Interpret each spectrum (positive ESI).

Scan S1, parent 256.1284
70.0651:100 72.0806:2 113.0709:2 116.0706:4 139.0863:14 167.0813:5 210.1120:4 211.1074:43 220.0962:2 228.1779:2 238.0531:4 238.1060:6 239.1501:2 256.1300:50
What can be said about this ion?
Composition C11H18N3O4+; not identified further. (p = 0.90). tR 8.8 min.
Fragment ions: 256.1300 = C11H18N3O4+ precursor; 211.1074 = C10H15N2O3+ (CH3NO lost); 167.0813 = C8H11N2O2+ (C3H7NO2 lost); 139.0863 = C7H11N2O+; 70.0651 = C4H8N+

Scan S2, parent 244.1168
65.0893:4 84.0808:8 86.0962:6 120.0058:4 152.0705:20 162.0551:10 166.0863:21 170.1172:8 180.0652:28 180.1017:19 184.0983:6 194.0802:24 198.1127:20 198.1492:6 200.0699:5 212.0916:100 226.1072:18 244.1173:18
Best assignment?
Ion C11H18NO5+, likely [M+H]+ of C11H17NO5; structure open. (p = 0.89). tR 8.8 min.
Fragment ions: 244.1173 = C11H18NO5+ precursor; 226.1072 = C11H16NO4+ (H2O lost); 212.0916 = C10H14NO4+ (CH4O lost); 198.1127 = C10H16NO3+ (CH2O2 lost); 194.0802 = C10H12NO3+ (CH6O2 lost); 180.1017 = C10H14NO2+ (CH2O2 + H2O lost); 180.0652 = C9H10NO3+ (C2H8O2 lost); 170.1172 = C9H16NO2+ (C2H2O3 lost); 166.0863 = C9H12NO2+ (C2H6O3 lost); 162.0551 = C9H8NO2+ (C2H10O3 lost); 152.0705 = C8H10NO2+ (C3H8O3 lost); 86.0962 = C5H12N+; 84.0808 = C5H10N+

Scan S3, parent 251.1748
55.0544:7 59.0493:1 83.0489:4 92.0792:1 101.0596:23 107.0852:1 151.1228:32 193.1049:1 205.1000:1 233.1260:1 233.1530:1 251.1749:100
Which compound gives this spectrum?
Composition C14H23N2O2+; not identified further. (p = 0.99). tR 8.8 min.
Fragment ions: 251.1749 = C14H23N2O2+ precursor; 151.1228 = C9H15N2+; 101.0596 = C5H9O2+; 83.0489 = C5H7O+; 55.0544 = C4H7+

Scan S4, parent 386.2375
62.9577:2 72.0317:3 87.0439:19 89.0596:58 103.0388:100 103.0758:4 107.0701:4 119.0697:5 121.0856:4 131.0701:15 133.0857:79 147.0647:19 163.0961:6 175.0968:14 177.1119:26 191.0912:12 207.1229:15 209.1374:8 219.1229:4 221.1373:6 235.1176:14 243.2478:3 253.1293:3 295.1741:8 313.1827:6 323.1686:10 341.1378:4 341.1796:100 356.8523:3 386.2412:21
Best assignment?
Ion C16H36NO9+, likely [M+NH4]+ of C16H32O9; structure open. (p = 0.97). tR 8.8 min.
Ranked candidates for C16H32O9 [M+NH4]+: CCOC(=O)COCCOCCOCCOCCOCCOCCO: 14%; none of these: 86%
Fragment ions: 386.2412 = C16H36NO9+ precursor; 341.1796 = C14H29O9+ (C2H7N lost); 323.1686 = C14H27O8+ (C2H9NO lost); 295.1741 = C13H27O7+ (C3H9NO2 lost); 221.1373 = C10H21O5+; 209.1374 = C9H21O5+; 207.1229 = C9H19O5+; 191.0912 = C8H15O5+; 177.1119 = C8H17O4+; 175.0968 = C8H15O4+; 163.0961 = C7H15O4+; 147.0647 = C6H11O4+; 133.0857 = C6H13O3+; 131.0701 = C6H11O3+; 119.0697 = C5H11O3+; 103.0388 = C4H7O3+; 89.0596 = C4H9O2+; 87.0439 = C4H7O2+

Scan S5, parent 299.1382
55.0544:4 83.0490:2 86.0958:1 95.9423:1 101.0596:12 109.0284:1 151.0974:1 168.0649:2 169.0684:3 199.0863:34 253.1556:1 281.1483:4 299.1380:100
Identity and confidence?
Ion C17H19N2O3+; neutral C17H18N2O3, RDBE 10; structure open. tR 8.8 min.
Fragment ions: 299.1380 = C17H19N2O3+ precursor; 199.0863 = C12H11N2O+; 168.0649 = C8H10NO3+; 101.0596 = C5H9O2+; 83.0490 = C5H7O+; 55.0544 = C4H7+

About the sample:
Organism or sample type: Homo sapiens
Preparation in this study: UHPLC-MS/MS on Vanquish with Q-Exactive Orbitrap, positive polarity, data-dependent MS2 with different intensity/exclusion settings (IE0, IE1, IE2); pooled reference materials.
Extract: lyophilized
Method: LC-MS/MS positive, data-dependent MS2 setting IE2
Material: stool
Treatment: vegan diet
Dataset: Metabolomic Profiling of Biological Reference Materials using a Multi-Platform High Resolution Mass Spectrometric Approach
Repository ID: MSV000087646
